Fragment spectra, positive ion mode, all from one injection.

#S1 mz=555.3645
101.060 46 <C5H9O2+>
115.076 63 <C6H11O2+>
121.065 42 <C8H9O+>
132.066 153 <C5H10NO3+>
135.081 62 <C9H11O+>
150.076 61 <C5H12NO4+>
161.095 41
173.097 70 <C12H13O+>
209.117 54 <C12H17O3+>
227.143 45 <C16H19O+>
310.082 39
317.228 105
335.237 395
336.241 101
353.248 151
354.250 46
410.268 60
428.281 97 <C26H38NO4+>
466.296 192 <C29H40NO4+>
467.298 73
468.162 59
484.306 557 <C29H42NO5+>
485.309 224
502.316 999 <C29H44NO6+>
503.319 345
504.320 41
520.327 600 <C29H46NO7+>
521.331 200
Ion C29H51N2O8+, likely [M+NH4]+ of C29H47NO8; structure open. Class: Steroids and steroid derivatives. It comes off at 5.9 min.
Candidates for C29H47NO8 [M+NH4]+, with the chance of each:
- CC(CCC(=O)NCC(=O)OCC(O)CO)C1CCC2C3C(=O)CC4CC(O)CCC4(C)C3CC(O)C12C (in silico) (0.16)
- other (0.84)

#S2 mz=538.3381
120.081 215 <C8H10N+>
127.039 88 <C6H7O3+>
132.066 498 <C5H10NO3+>
135.081 177 <C9H11O+>
150.076 134 <C5H12NO4+>
151.039 177 <C8H7O3+>
166.086 127 <C9H12NO2+>
191.107 109 <C12H15O2+>
227.142 154
231.114 121
235.108 184
281.113 108
317.227 362
318.231 97
335.237 988
336.241 330
353.248 384
354.251 115
410.272 109 <C26H36NO3+>
428.281 117 <C26H38NO4+>
466.295 383 <C29H40NO4+>
467.300 115
484.306 999 <C29H42NO5+>
485.309 338
502.317 903 <C29H44NO6+>
503.319 369
520.328 396 <C29H46NO7+>
521.330 174
Ion C29H48NO8+, likely [M+H]+ of C29H47NO8; structure open. Class: Steroids and steroid derivatives. It comes off at 5.9 min.

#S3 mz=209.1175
86.097 31
107.050 45 <C7H7O+>
135.081 999 <C9H11O+>
136.084 102
209.117 211 <precursor>
The ion is C12H17O3+. It comes off at 6.0 min.

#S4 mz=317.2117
101.060 41 <C5H9O2+>
105.070 70 <C8H9+>
109.102 63 <C8H13+>
121.102 48 <C9H13+>
135.117 34
137.096 291 <C9H13O+>
225.164 69 <C17H21+>
243.174 108 <C17H23O+>
243.211 312 <C18H27+>
244.214 65
253.195 159 <C19H25+>
254.198 32
271.206 999 <C19H27O+>
272.209 250
273.039 35
299.201 500 <C20H27O2+>
300.204 144
317.211 125 <precursor>
The ion is C20H29O3+. It comes off at 6.0 min.

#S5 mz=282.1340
69.071 82 <C5H9+>
73.066 80 <C4H9O+>
85.066 128 <C5H9O+>
86.097 67
95.050 64 <C6H7O+>
101.060 78 <C5H9O2+>
105.070 187 <C8H9+>
107.050 999 <C7H7O+>
107.086 66 <C8H11+>
108.053 94
111.045 56 <C6H7O2+>
113.060 999 <C6H9O2+>
114.064 65
121.065 167 <C8H9O+>
130.066 72
133.065 117 <C9H9O+>
135.081 163 <C9H11O+>
141.103 80
161.060 184 <C10H9O2+>
163.076 112 <C10H11O2+>
169.047 74
187.109 83
189.092 107 <C12H13O2+>
193.087 90 <C11H13O3+>
227.128 58 <C12H19O4+>
236.126 160
265.107 371 <C14H17O5+>
266.110 75
Ion formula probably C14H20NO5+. It comes off at 6.1 min.

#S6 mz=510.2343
135.081 323 <C9H11O+>
136.085 32
173.097 213 <C12H13O+>
187.075 34
209.118 999 <C12H17O3+>
210.121 144
307.118 102 <C16H19O6+>
325.129 154 <C16H21O7+>
452.164 49
Ion C25H36NO10+, likely [M+NH4]+ of C25H32O10; structure open. It comes off at 6.1 min.

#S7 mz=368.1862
59.050 211 <C3H7O+>
73.066 333 <C4H9O+>
86.098 172 <C5H12N+>
101.060 396 <C5H9O2+>
105.071 273 <C8H9+>
107.050 170 <C7H7O+>
107.086 312 <C8H11+>
115.076 388 <C6H11O2+>
117.055 300 <C5H9O3+>
121.065 571 <C8H9O+>
124.040 146 <C6H6NO2+>
135.081 209 <C9H11O+>
137.060 369 <C8H9O2+>
138.068 201 <C8H10O2+•>
153.055 166 <C8H9O3+>
163.076 608 <C10H11O2+>
177.055 123 <C10H9O3+>
197.133 914 <C15H17+>
198.137 146
225.127 999 <C16H17O+>
226.132 170
260.090 167
266.078 174
271.205 168
299.201 330
325.116 255
350.175 243 <C22H24NO3+>
368.184 432 <precursor>
Ion formula probably C22H26NO4+. It comes off at 6.1 min.

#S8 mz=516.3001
73.066 99 <C4H9O+>
101.061 147 <C5H9O2+>
107.050 84 <C7H7O+>
115.076 100 <C6H11O2+>
117.055 122 <C5H9O3+>
126.023 418 <C2H8NO3S+>
135.081 82 <C9H11O+>
151.039 383 <C8H7O3+>
170.045 97 <C7H8NO4+>
189.055 82 <C11H9O3+>
199.148 96 <C15H19+>
208.064 191 <C7H14NO4S+>
209.133 183 <C16H17+>
213.164 136 <C16H21+>
217.050 444 <C12H9O4+>
227.143 291 <C16H19O+>
227.180 104 <C17H23+>
243.102 82 <C15H15O3+>
275.127 84
319.242 370 <C24H31+>
320.245 92
337.253 847 <C24H33O+>
338.256 263
352.156 110
396.143 184
462.267 999 <C26H40NO4S+>
463.272 262
484.158 97
Taurocholic acid, CC(CCC(=O)NCCS(=O)(=O)O)C1CCC2C3C(O)CC4CC(O)CCC4(C)C3CC(O)C12C or a close isomer (C26H45NO7S, [M+H]+). Class: Steroids and steroid derivatives. It comes off at 6.1 min.
Candidates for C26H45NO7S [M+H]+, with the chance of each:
- Taurocholic acid, CC(CCC(=O)NCCS(=O)(=O)O)C1CCC2C3C(O)CC4CC(O)CCC4(C)C3CC(O)C12C (0.44)
- CC(CCC(=O)NCCS(=O)(=O)O)C1CCC2C3(O)CCC4CC(O)CCC4(C)C3CC(O)C12C (0.13)
- CC(CCC(=O)NCCS(=O)(=O)O)C1CCC2(O)C3C(O)CC4CC(O)CCC4(C)C3CCC12C (0.04)
- CC(CCC(=O)NCCS(=O)(=O)O)C1C(O)CC2C3C(O)CC4CC(O)CCC4(C)C3CCC21C (0.04)
- CC1CC(O)CC2CC(O)C3C(CC(O)C4(C)C(C(C)CCC(=O)NCCS(=O)(=O)O)CCC34)C12 (0.04)
- other (0.31)

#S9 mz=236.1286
71.050 73 <C4H7O+ from *C(=O)CCC>
120.081 999 <C8H10N+ phenylalanine immonium>
121.085 92
166.086 594 <C9H12NO2+ from *NC(Cc1ccccc1)C(=O)O>
167.090 66
190.123 32 <C12H16NO+>
193.050 242
194.053 33
219.065 55
[M+H]+ of Phe-C4:0 (C13H17NO3); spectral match. CCCC(=O)NC(Cc1ccccc1)C(=O)O. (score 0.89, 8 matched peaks) May be an in-source fragment of S5. It comes off at 6.1 min.

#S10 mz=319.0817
73.066 37 <C4H9O+>
101.060 59 <C5H9O2+>
105.071 47 <C8H9+>
120.081 23
121.065 171 <C8H9O+>
129.055 23
137.096 27
201.076 27
243.211 24
257.044 46 <C14H9O5+>
271.206 73
272.209 40
273.039 63 <C14H9O6+>
274.044 43
275.055 678 <C14H11O6+>
276.059 127
299.201 35
300.204 22
301.071 31 <C16H13O6+>
319.081 999 <precursor>
Ion C16H15O7+; neutral C16H14O7, RDBE 10; structure open. It comes off at 6.1 min.

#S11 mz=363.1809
101.060 133 <C5H9O2+>
105.071 217 <C8H9+>
115.076 75 <C6H11O2+>
121.065 291 <C8H9O+>
155.086 76 <C12H11+>
193.102 73 <C15H13+>
207.117 82
209.133 88 <C16H17+>
225.099 86
235.148 119 <C18H19+>
237.164 212 <C18H21+>
239.180 94 <C18H23+>
253.122 70
253.159 476 <C18H21O+>
254.163 106
255.174 418 <C18H23O+>
256.178 96
271.169 270 <C18H23O2+>
281.154 764 <C19H21O2+>
282.157 169
283.169 93 <C19H23O2+>
299.164 999 <C19H23O3+>
300.168 225
309.148 110 <C20H21O3+>
317.175 132 <C19H25O4+>
327.160 172 <C20H23O4+>
345.170 542 <C20H25O5+>
346.174 150
Ion C20H27O6+, likely [M+H]+ of C20H26O6; structure open. Class: Prenol lipids. It comes off at 6.2 min.

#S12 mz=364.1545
73.066 300 <C4H9O+>
101.060 429 <C5H9O2+>
105.071 379 <C8H9+>
115.076 596 <C6H11O2+>
117.055 218 <C5H9O3+>
121.065 999 <C8H9O+>
135.081 291 <C9H11O+>
163.076 175 <C10H11O2+>
165.091 207 <C10H13O2+>
178.947 159
191.071 272 <C11H11O3+>
219.066 172 <C12H11O4+>
225.128 143 <C16H17O+>
239.108 151 <C16H15O2+>
245.068 194 <C13H11NO4+•>
253.123 140 <C17H17O2+>
253.158 224
255.175 243
263.108 192 <C18H15O2+>
268.134 347 <C17H18NO2+>
271.170 139
281.155 382 <C19H21O2+>
299.164 425
302.139 254
304.136 175
336.161 130 <C21H22NO3+>
345.169 285
364.155 159 <precursor>
Formula only (level 4): ion C22H22NO4+; adduct uncertain. It comes off at 6.3 min.

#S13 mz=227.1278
71.050 65 <C4H7O+>
81.071 70 <C6H9+>
83.050 999 <C5H7O+>
84.053 62
86.061 78
86.097 288
93.071 42 <C7H9+>
95.050 45 <C6H7O+>
103.040 75 <C4H7O3+>
107.086 48 <C8H11+>
109.065 700 <C7H9O+>
110.069 70
111.081 52 <C7H11O+>
117.055 107 <C5H9O3+>
125.097 79 <C8H13O+>
127.076 43 <C7H11O2+>
135.081 58 <C9H11O+>
145.101 47 <C11H13+>
149.096 103 <C10H13O+>
153.091 277 <C9H13O2+>
155.070 45 <C8H11O3+>
163.112 88 <C11H15O+>
163.940 65
167.107 50 <C10H15O2+>
181.951 61
191.107 144 <C12H15O2+>
197.081 45 <C10H13O4+>
209.117 62
Formula C12H18O4 ([M+H]+), rings plus double bonds: 4. No structure assigned. It comes off at 6.3 min.

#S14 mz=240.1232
105.071 363 <C8H9+>
106.074 39
109.029 113 <C6H5O2+>
121.102 31
149.096 54 <C10H13O+>
159.081 62 <C11H11O+>
177.091 774 <C11H13O2+>
178.095 101
205.086 999 <C12H13O3+>
206.090 145
223.097 340 <C12H15O4+>
224.100 60
Ion C12H18NO4+, likely [M+NH4]+ of C12H14O4; structure open. It comes off at 6.3 min.

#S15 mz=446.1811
79.055 436 <C6H7+>
107.050 363 <C7H7O+>
139.076 649 <C8H11O2+>
167.071 880 <C9H11O3+>
175.037 319
201.091 508 <C13H13O2+>
215.107 350 <C14H15O2+>
227.107 445 <C15H15O2+>
229.086 435 <C14H13O3+>
243.102 688 <C15H15O3+>
253.086 501 <C16H13O3+>
255.102 617 <C16H15O3+>
261.112 335 <C15H17O4+>
271.097 999 <C16H15O4+>
285.112 659 <C17H17O4+>
303.123 510 <C17H19O5+>
308.129 420 <C19H18NO3+>
326.141 380 <C19H20NO4+>
335.236 331
336.123 324 <C20H18NO4+>
350.139 580 <C21H20NO4+>
354.134 369 <C20H20NO5+>
368.150 636 <C21H22NO5+>
378.133 392 <C22H20NO5+>
396.144 638 <C22H22NO6+>
403.080 361
410.159 374
428.171 887 <C23H26NO7+>
Ion formula probably C23H28NO8+. It comes off at 6.3 min.

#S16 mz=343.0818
73.066 64
83.050 77 <C5H7O+>
89.061 60
90.056 56
101.061 127
105.071 967 <C8H9+>
106.074 88
109.029 121 <C6H5O2+>
113.060 68 <C6H9O2+>
115.039 52 <C5H7O3+>
120.081 48
121.065 135 <C8H9O+>
135.118 47
151.039 140 <C8H7O3+>
153.018 327 <C7H5O4+>
189.055 92 <C11H9O3+>
191.071 353 <C11H11O3+>
217.050 94 <C12H9O4+>
259.060 52 <C14H11O5+>
281.082 56 <C17H13O4+>
297.076 89 <C17H13O5+>
299.165 166
301.071 82 <C16H13O6+>
307.118 81
325.071 999 <C18H13O6+>
326.074 229
341.066 55
343.081 884 <precursor>
Level 4: C18H15O7+. It comes off at 6.3 min.

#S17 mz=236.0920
73.066 82 <C4H9O+>
83.050 62 <C5H7O+>
91.055 127 <C7H7+>
107.050 97 <C7H7O+>
120.081 176 <C8H10N+>
130.066 999 <C9H8N+>
131.069 118
132.045 356 <C8H6NO+>
148.076 86 <C9H10NO+>
158.060 556 <C10H8NO+>
159.065 67
160.076 514 <C10H10NO+>
166.050 165 <C8H8NO3+>
166.086 74 <C9H12NO2+>
176.070 93 <C10H10NO2+>
177.018 92 <C9H5O4+>
181.122 80
186.055 164 <C11H8NO2+>
190.086 119 <C11H12NO2+>
191.036 155
191.070 66 <C11H11O3+>
193.050 66 <C10H9O4+>
204.066 122 <C11H10NO3+>
205.074 610 <C11H11NO3+•>
206.077 82
218.081 120 <C12H12NO3+>
219.065 249 <C12H11O4+>
236.091 94 <precursor>
Ion C12H14NO4+, likely [M+H]+ of C12H13NO4; structure open. It comes off at 6.4 min.

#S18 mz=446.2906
76.040 110 <C2H6NO2+>
139.076 34
158.081 42 <C7H12NO3+>
167.070 33
183.117 37
199.148 67 <C15H19+>
209.133 110 <C16H17+>
225.163 36
227.143 251 <C16H19O+>
228.146 56
235.148 93 <C18H19+>
253.159 176 <C18H21O+>
254.162 32
302.175 36
317.227 380 <C24H29+>
318.230 104
328.190 41 <C20H26NO3+>
335.237 999 <C24H31O+>
336.240 274
337.244 33
353.248 283 <C24H33O2+>
354.251 74
371.258 60 <C24H35O3+>
410.269 189 <C26H36NO3+>
411.272 69
428.279 175 <C26H38NO4+>
429.284 56
446.290 57 <precursor>
The ion is C26H40NO5+. Class: Steroids and steroid derivatives. It comes off at 6.4 min.

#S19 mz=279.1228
71.087 136 <C5H11+>
101.024 66 <C4H5O3+>
101.060 75 <C5H9O2+>
105.071 999 <C8H9+>
106.074 98
107.086 30
121.065 82 <C8H9O+>
131.086 34
135.081 41 <C9H11O+>
149.023 44 <C8H5O3+>
157.050 34
163.076 84 <C10H11O2+>
175.060 68 <C7H11O5+>
175.112 57 <C12H15O+>
191.071 32
193.087 70 <C11H13O3+>
243.102 91 <C15H15O3+>
245.138 235
261.113 44 <C15H17O4+>
279.123 82 <precursor>
Ion C15H19O5+, likely [M+H]+ of C15H18O5; structure open. It comes off at 6.4 min.

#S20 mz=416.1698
115.076 352 <C6H11O2+>
121.065 425 <C8H9O+>
124.040 411 <C6H6NO2+>
151.039 305 <C8H7O3+>
157.101 318 <C12H13+>
183.117 312 <C14H15+>
185.097 431 <C13H13O+>
185.133 356 <C14H17+>
187.112 302 <C13H15O+>
199.112 367 <C14H15O+>
209.097 548 <C15H13O+>
211.112 834 <C15H15O+>
227.107 999 <C15H15O2+>
239.107 639 <C16H15O2+>
241.122 434
245.117 503 <C15H17O3+>
255.102 410 <C16H15O3+>
265.123 349 <C18H17O2+>
273.111 287
297.034 401
318.148 346 <C18H22O5+•>
334.144 729 <C21H20NO3+>
336.160 804 <C21H22NO3+>
338.138 481 <C17H22O7+•>
352.154 758 <C21H22NO4+>
354.171 362 <C21H24NO4+>
364.154 379
380.149 536 <C22H22NO5+>
Ion C22H26NO7+, likely [M+H]+ of C22H25NO7; structure open. Class: Prenol lipids. It comes off at 6.4 min.
Candidates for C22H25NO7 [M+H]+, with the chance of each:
- CC(C=CC=C(C)C(=O)C12OC1C(O)(CCO)NC2=O)=CC(C)=CC1=CCOC1=O (0.50)
- other (0.50)

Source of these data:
Species: Fusarium fujikuroi
Instrument: Q Exactive
Sample metadata: medium: low-nitrogen ICI medium (6 mM NH4NO3); material: culture extract; treatment: unconditioned medium control
Title: Fusarium
Keywords: Co-Culture 10% ICI 100% ICI
